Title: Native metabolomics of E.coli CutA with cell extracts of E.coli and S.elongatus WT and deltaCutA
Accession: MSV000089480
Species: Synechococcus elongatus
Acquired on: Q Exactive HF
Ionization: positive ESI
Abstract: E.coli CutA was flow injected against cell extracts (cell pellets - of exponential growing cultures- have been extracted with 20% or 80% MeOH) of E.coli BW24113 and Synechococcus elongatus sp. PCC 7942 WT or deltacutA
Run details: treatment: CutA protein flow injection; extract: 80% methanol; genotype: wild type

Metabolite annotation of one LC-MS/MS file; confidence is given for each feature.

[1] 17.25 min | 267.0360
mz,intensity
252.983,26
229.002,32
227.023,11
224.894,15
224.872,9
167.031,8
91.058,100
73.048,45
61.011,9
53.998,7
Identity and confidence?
No annotation.

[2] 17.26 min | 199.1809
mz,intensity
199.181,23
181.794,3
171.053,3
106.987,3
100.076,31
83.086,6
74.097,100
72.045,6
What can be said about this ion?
Likely formula C11H22N2O ([M+H]+, ion C11H23N2O+). Likely class: Organic carbonic acids and derivatives.
Peak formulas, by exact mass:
199.181: C11H23N2O+ precursor
100.076: C5H10NO+ (loss of C6H13N)
83.086: C6H11+
74.097: C4H12N+
72.045: C3H6NO+
Candidates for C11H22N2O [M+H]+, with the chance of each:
3-cyclohexyl-1,1-diethylurea, CCN(CC)C(=O)NC1CCCCC1, p=20%
not listed, p=80%

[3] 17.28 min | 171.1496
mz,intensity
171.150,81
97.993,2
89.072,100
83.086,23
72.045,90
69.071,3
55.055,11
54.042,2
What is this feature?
Likely formula C9H18N2O ([M+H]+, ion C9H19N2O+).
Peak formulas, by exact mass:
171.150: C9H19N2O+ precursor
89.072: C3H9N2O+ (loss of C6H10)
83.086: C6H11+ (loss of C3H8N2O)
72.045: C3H6NO+ (loss of C6H13N)
55.055: C4H7+
Candidates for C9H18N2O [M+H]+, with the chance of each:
3-Cyclohexyl-1,1-dimethylurea, CN(C)C(=O)NC1CCCCC1, p=28%
not listed, p=72%

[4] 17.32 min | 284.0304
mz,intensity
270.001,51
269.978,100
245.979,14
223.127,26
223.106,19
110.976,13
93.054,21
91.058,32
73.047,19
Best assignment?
No annotation.

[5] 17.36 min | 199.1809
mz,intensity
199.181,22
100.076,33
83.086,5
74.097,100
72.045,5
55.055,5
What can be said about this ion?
Likely formula C11H22N2O ([M+H]+, ion C11H23N2O+).
Peak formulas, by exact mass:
199.181: C11H23N2O+ precursor
100.076: C5H10NO+ (loss of C6H13N)
83.086: C6H11+
74.097: C4H12N+
72.045: C3H6NO+
55.055: C4H7+
Candidates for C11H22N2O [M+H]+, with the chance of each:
3-cyclohexyl-1,1-diethylurea, CCN(CC)C(=O)NC1CCCCC1, p=20%
not listed, p=80%

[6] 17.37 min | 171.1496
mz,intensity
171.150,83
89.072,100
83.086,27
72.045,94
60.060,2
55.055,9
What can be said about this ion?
Likely formula C9H18N2O ([M+H]+, ion C9H19N2O+).
Peak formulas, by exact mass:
171.150: C9H19N2O+ precursor
89.072: C3H9N2O+ (loss of C6H10)
83.086: C6H11+ (loss of C3H8N2O)
72.045: C3H6NO+ (loss of C6H13N)
55.055: C4H7+
Candidates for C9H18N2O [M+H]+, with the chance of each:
3-Cyclohexyl-1,1-dimethylurea, CN(C)C(=O)NC1CCCCC1, p=28%
not listed, p=72%

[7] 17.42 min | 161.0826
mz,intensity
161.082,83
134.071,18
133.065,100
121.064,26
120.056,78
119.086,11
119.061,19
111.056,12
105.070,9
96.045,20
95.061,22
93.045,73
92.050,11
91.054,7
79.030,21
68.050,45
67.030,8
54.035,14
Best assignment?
Composition C8H9N4+; not identified further.
Peak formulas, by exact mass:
161.082: C8H9N4+ precursor
133.065: C7H7N3+•
121.064: C6H7N3+•
120.056: C6H6N3+ (loss of C2H3N)
119.061: C7H7N2+ (loss of CH2N2)
95.061: C5H7N2+ (loss of C3H2N2)
93.045: C5H5N2+ (loss of C3H4N2)
92.050: C6H6N+ (loss of C2H3N3)
79.030: C4H3N2+ (loss of C4H6N2)
68.050: C4H6N+ (loss of C4H3N3)
67.030: C3H3N2+ (loss of C5H6N2)
54.035: C3H4N+

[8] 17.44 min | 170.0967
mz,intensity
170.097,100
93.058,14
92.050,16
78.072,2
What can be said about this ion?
Composition C12H12N+; not identified further.
Peak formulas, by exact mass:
170.097: C12H12N+ precursor
93.058: C6H7N+•
92.050: C6H6N+ (loss of C6H6)

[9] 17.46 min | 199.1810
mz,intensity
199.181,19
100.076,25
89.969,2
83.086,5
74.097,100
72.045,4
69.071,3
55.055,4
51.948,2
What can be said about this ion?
Likely formula C11H22N2O ([M+H]+, ion C11H23N2O+). Likely class: Organic carbonic acids and derivatives.
Peak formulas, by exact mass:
199.181: C11H23N2O+ precursor
100.076: C5H10NO+ (loss of C6H13N)
83.086: C6H11+
74.097: C4H12N+
55.055: C4H7+
Candidates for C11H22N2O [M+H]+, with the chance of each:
3-cyclohexyl-1,1-diethylurea, CCN(CC)C(=O)NC1CCCCC1, p=20%
not listed, p=80%

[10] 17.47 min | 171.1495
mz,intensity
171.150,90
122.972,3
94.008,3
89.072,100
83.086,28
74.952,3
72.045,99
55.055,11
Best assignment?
Likely formula C9H18N2O ([M+H]+, ion C9H19N2O+).
Peak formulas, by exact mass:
171.150: C9H19N2O+ precursor
89.072: C3H9N2O+ (loss of C6H10)
83.086: C6H11+ (loss of C3H8N2O)
72.045: C3H6NO+ (loss of C6H13N)
55.055: C4H7+
Candidates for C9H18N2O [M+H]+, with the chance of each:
3-Cyclohexyl-1,1-dimethylurea, CN(C)C(=O)NC1CCCCC1, p=28%
not listed, p=72%

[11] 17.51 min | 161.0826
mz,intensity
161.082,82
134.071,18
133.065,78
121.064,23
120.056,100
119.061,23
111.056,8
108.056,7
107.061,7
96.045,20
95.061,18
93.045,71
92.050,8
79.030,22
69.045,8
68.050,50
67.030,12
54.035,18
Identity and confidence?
Composition C8H9N4+; not identified further.
Peak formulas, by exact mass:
161.082: C8H9N4+ precursor
121.064: C6H7N3+•
120.056: C6H6N3+ (loss of C2H3N)
119.061: C7H7N2+ (loss of CH2N2)
108.056: C5H6N3+ (loss of C3H3N)
107.061: C6H7N2+ (loss of C2H2N2)
95.061: C5H7N2+ (loss of C3H2N2)
93.045: C5H5N2+ (loss of C3H4N2)
92.050: C6H6N+ (loss of C2H3N3)
79.030: C4H3N2+ (loss of C4H6N2)
69.045: C3H5N2+ (loss of C5H4N2)
68.050: C4H6N+ (loss of C4H3N3)
67.030: C3H3N2+ (loss of C5H6N2)
54.035: C3H4N+

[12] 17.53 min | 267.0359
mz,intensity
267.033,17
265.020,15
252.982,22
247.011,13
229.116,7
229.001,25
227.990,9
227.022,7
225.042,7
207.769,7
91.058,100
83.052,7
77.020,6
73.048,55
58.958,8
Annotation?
Unknown.

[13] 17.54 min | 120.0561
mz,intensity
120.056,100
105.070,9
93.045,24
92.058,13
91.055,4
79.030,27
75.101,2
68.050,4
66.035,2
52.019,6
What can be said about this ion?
Composition C6H6N3+; not identified further.
Peak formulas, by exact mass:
120.056: C6H6N3+ precursor
93.045: C5H5N2+ (loss of HCN)
79.030: C4H3N2+ (loss of C2H3N)
66.035: C4H4N+ (loss of C2H2N2)
52.019: C3H2N+ (loss of C3H4N2)

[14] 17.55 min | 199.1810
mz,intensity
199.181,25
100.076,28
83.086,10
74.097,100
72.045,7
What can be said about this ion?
Likely formula C11H22N2O ([M+H]+, ion C11H23N2O+). Likely class: Organic carbonic acids and derivatives.
Peak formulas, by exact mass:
199.181: C11H23N2O+ precursor
100.076: C5H10NO+ (loss of C6H13N)
83.086: C6H11+
74.097: C4H12N+
72.045: C3H6NO+
Candidates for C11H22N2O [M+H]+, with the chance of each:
3-cyclohexyl-1,1-diethylurea, CCN(CC)C(=O)NC1CCCCC1, p=20%
not listed, p=80%

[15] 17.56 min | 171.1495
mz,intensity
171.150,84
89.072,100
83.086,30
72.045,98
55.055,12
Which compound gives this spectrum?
Likely formula C9H18N2O ([M+H]+, ion C9H19N2O+).
Peak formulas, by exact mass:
171.150: C9H19N2O+ precursor
89.072: C3H9N2O+ (loss of C6H10)
83.086: C6H11+ (loss of C3H8N2O)
72.045: C3H6NO+ (loss of C6H13N)
55.055: C4H7+
Candidates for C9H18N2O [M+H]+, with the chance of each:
3-Cyclohexyl-1,1-dimethylurea, CN(C)C(=O)NC1CCCCC1, p=28%
not listed, p=72%

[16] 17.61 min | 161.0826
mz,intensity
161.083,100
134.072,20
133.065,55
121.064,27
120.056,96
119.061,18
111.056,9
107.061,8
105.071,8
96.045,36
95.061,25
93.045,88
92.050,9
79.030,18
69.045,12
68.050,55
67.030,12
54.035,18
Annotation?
Composition C8H9N4+; not identified further.
Peak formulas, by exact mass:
161.083: C8H9N4+ precursor
121.064: C6H7N3+•
120.056: C6H6N3+ (loss of C2H3N)
119.061: C7H7N2+ (loss of CH2N2)
107.061: C6H7N2+ (loss of C2H2N2)
95.061: C5H7N2+ (loss of C3H2N2)
93.045: C5H5N2+ (loss of C3H4N2)
92.050: C6H6N+ (loss of C2H3N3)
79.030: C4H3N2+ (loss of C4H6N2)
69.045: C3H5N2+ (loss of C5H4N2)
68.050: C4H6N+ (loss of C4H3N3)
67.030: C3H3N2+ (loss of C5H6N2)
54.035: C3H4N+

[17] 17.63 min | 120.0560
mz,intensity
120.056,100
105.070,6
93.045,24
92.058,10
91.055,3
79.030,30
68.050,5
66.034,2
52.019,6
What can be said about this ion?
Composition C6H6N3+; not identified further.
Peak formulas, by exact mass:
120.056: C6H6N3+ precursor
93.045: C5H5N2+ (loss of HCN)
79.030: C4H3N2+ (loss of C2H3N)
66.034: C4H4N+ (loss of C2H2N2)
52.019: C3H2N+ (loss of C3H4N2)

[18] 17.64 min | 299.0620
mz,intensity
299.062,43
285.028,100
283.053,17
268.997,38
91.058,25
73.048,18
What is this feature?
Unassigned.

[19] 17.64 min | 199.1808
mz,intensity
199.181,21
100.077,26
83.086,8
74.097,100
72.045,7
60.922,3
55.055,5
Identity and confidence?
Likely formula C11H22N2O ([M+H]+, ion C11H23N2O+). Likely class: Organic carbonic acids and derivatives.
Peak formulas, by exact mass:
199.181: C11H23N2O+ precursor
100.077: C5H10NO+ (loss of C6H13N)
83.086: C6H11+
74.097: C4H12N+
72.045: C3H6NO+
55.055: C4H7+
Candidates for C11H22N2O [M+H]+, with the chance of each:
3-cyclohexyl-1,1-diethylurea, CCN(CC)C(=O)NC1CCCCC1, p=20%
not listed, p=80%

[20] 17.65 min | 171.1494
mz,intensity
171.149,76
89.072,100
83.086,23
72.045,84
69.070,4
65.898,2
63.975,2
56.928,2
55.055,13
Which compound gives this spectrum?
Likely formula C9H18N2O ([M+H]+, ion C9H19N2O+).
Peak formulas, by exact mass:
171.149: C9H19N2O+ precursor
89.072: C3H9N2O+ (loss of C6H10)
83.086: C6H11+ (loss of C3H8N2O)
72.045: C3H6NO+ (loss of C6H13N)
69.070: C5H9+
55.055: C4H7+
Candidates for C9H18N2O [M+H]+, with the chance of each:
3-Cyclohexyl-1,1-dimethylurea, CN(C)C(=O)NC1CCCCC1, p=28%
not listed, p=72%
